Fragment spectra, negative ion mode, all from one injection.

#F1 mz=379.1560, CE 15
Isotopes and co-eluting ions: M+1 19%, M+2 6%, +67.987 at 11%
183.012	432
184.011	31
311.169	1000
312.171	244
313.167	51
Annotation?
Likely formula C17H28O3S ([M-H+HCOONa]-, ion C18H28NaO5S-). Class: Benzene and substituted derivatives. This ion alone may not settle the call. RT = 789 s

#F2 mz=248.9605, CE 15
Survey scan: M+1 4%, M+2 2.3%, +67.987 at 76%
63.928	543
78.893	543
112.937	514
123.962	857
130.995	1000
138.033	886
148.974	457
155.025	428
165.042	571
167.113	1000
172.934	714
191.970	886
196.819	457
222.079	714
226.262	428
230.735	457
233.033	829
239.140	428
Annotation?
No confident match or formula. RT = 726 s

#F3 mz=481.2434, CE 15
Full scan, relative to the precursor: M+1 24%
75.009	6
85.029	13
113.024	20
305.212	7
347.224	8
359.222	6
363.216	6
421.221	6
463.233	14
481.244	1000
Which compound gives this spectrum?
Fragments: 463.233 C25H35O8-, 421.221 C23H33O7-, 347.224 C21H31O4-, 305.212 C19H29O3-, 113.024 C5H5O3-, 85.029 C4H5O2-. Composition C25H37O9-; not identified further. RT = 387 s

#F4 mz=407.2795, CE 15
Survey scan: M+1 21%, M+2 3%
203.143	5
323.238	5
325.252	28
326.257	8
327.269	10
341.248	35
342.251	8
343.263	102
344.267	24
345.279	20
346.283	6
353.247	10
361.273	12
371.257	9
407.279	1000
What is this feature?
The precursor loses CH2O2 (formic acid (or H2O + CO)) to 361.273. C24H40O5, [M-H]-: cholic acid or an isomer (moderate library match). CC(CCC(=O)O)C1CCC2C3C(O)CC4CC(O)CCC4(C)C3CC(O)C12C. RT = 410 s

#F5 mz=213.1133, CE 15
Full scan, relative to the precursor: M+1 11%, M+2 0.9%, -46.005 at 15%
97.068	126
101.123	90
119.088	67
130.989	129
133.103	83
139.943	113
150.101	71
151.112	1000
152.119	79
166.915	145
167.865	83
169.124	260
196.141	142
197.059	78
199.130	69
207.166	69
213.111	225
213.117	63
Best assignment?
Fragments: 169.124 C10H17O2-, 151.112 C10H15O-, 133.103 C10H13-. Composition C11H17O4-; not identified further. RT = 378 s

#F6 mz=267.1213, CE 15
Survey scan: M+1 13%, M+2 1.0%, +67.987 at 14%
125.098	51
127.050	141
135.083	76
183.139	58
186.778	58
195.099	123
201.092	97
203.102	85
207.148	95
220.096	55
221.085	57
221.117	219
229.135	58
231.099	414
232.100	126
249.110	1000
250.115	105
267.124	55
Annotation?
Composition C12H20NaO5-; not identified further. This ion alone may not settle the call. RT = 282 s

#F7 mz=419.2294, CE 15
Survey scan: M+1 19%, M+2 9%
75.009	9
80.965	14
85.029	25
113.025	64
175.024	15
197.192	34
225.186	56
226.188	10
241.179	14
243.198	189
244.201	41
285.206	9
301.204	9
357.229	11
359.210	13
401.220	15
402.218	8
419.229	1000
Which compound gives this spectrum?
Main product ions: 243.198 C14H27O3-, 225.186 C14H25O2-, 197.192 C13H25O-, 113.025 C5H5O3-. Likely formula C20H36O9 ([M-H]-, ion C20H35O9-). Class: Fatty Acyls. RT = 439 s

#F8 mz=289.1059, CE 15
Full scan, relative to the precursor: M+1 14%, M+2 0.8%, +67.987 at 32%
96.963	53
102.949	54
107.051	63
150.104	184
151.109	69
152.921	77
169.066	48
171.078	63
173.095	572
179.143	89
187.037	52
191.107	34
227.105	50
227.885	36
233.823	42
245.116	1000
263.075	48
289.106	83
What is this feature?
Likely formula C14H20O5 ([M+Na-2H]-, ion C14H18NaO5-). This ion alone may not settle the call. RT = 465 s

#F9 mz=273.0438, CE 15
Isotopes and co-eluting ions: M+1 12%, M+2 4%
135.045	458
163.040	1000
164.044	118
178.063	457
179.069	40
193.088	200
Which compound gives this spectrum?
Fragments: 193.088 C11H13O3-, 163.040 C9H7O3-, 135.045 C8H7O2-. Likely formula C11H14O6S ([M-H]-, ion C11H13O6S-). Class: Organic sulfuric acids and derivatives. RT = 284 s.
Structure candidates for C11H14O6S [M-H]-, most likely first: (2,6-dimethoxy-4-prop-2-enylphenyl) hydrogen sulfate, C=CCc1cc(OC)c(OS(=O)(=O)O)c(OC)c1 (30%) | none of these (70%)

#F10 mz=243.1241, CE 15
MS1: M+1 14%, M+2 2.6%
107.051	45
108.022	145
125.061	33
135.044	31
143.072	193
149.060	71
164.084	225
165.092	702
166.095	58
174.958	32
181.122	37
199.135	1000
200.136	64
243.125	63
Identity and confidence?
Peaks explained: 199.135 C11H19O3-, 165.092 C10H13O2-. Composition C12H19O5-; not identified further. RT = 312 s

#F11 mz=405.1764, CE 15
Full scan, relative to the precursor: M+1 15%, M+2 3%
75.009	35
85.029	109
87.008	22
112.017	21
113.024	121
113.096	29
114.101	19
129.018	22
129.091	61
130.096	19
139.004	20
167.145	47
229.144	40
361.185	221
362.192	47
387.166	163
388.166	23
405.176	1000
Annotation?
Main product ions: 387.166 C18H27O9-, 361.185 C17H29O8-. Ion formula probably C18H29O10-. RT = 281 s

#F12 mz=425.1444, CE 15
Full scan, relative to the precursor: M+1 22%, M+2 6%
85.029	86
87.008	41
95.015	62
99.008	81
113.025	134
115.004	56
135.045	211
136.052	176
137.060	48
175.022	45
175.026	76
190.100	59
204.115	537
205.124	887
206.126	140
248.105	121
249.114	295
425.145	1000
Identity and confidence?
Fragments: 249.114 C14H17O4-, 205.124 C13H17O2-, 135.045 C8H7O2-. Likely formula C20H26O10 ([M-H]-, ion C20H25O10-). Class: Organooxygen compounds. RT = 243 s.
Structure candidates for C20H26O10 [M-H]-, most likely first: delta-CEHC glucuronide, Cc1cc(OC2OC(C(=O)O)C(O)C(O)C2O)cc2c1OC(C)(CCC(=O)O)CC2 (43%) | CC(=CCC(=O)O)CCc1cc(O)c(C)cc1OC1OC(C(=O)O)C(O)C(O)C1O (in silico) (4%) | none of these (53%)

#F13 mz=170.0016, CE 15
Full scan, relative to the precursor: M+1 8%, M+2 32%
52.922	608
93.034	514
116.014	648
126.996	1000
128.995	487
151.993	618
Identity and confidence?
Fragments: 126.996 C6H4ClO-, 93.034 C6H5O-. Likely formula C7H6ClNO2 ([M-H]-, ion C7H5ClNO2-). RT = 327 s.
Structure candidates for C7H6ClNO2 [M-H]-, most likely first: 5-chloro-2-hydroxybenzamide, NC(=O)c1cc(Cl)ccc1O (20%) | 4-chloro-2-hydroxybenzamide, NC(=O)c1ccc(Cl)cc1O (9%) | none of these (71%)

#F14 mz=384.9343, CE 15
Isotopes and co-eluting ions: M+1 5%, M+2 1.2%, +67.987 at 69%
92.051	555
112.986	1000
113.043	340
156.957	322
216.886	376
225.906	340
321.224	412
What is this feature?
No confident match or formula. RT = 680 s

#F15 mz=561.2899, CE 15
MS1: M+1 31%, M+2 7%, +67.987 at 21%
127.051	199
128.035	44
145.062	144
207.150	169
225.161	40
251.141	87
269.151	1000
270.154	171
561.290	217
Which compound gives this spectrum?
Not annotated. RT = 273 s

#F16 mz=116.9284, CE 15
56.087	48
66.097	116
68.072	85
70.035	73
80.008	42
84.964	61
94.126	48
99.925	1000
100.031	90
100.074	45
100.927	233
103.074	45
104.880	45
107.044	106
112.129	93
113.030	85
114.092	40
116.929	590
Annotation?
Unknown. RT = 573 s

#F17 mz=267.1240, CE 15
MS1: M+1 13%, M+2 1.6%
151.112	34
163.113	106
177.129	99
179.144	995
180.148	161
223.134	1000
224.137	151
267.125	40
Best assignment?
Peaks explained: 223.134 C13H19O3-, 179.144 C12H19O-, 163.113 C11H15O-. Composition C14H19O5-; not identified further. RT = 464 s

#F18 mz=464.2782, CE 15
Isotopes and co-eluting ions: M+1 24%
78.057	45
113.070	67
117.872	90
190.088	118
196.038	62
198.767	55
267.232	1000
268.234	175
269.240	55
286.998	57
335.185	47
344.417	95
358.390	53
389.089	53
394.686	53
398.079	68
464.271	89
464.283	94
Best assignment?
Peaks explained: 267.232 C17H31O2-, 190.088 C11H12NO2-. Level 3: LPE 17:1 | C22H44NO7P | [M-H]-. RT = 520 s

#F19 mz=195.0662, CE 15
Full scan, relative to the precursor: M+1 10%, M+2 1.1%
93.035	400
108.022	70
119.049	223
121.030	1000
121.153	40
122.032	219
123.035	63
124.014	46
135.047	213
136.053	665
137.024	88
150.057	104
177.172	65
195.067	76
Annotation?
Fragment formulas: 121.030 C7H5O2-, 93.035 C6H5O-. Composition C10H11O4-; not identified further. RT = 180 s

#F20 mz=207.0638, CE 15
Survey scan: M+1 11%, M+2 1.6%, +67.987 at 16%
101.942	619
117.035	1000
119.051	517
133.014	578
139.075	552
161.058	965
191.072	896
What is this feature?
Composition C9H12NaO4-; not identified further. This ion alone may not settle the call. RT = 194 s

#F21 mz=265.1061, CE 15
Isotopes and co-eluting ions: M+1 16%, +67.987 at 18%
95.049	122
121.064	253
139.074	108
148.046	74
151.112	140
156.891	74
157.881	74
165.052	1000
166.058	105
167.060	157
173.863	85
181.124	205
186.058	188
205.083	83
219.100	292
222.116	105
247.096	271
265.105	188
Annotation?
Composition C12H18NaO5-; not identified further. This ion alone may not settle the call. RT = 313 s

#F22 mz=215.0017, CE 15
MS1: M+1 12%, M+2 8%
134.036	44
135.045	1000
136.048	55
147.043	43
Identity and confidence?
Likely formula C8H8O5S ([M-H]-, ion C8H7O5S-). RT = 213 s.
Structure candidates for C8H8O5S [M-H]-, most likely first: (5-ethenyl-2-hydroxyphenyl)oxidanesulfonic acid, C=Cc1ccc(O)c(OS(=O)(=O)O)c1 (21%) | (4-ethenyl-2-hydroxyphenyl) hydrogen sulfate, C=Cc1ccc(OS(=O)(=O)O)c(O)c1 (in silico) (5%) | none of these (74%)

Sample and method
MS platform: Waters SYNAPT G2-S
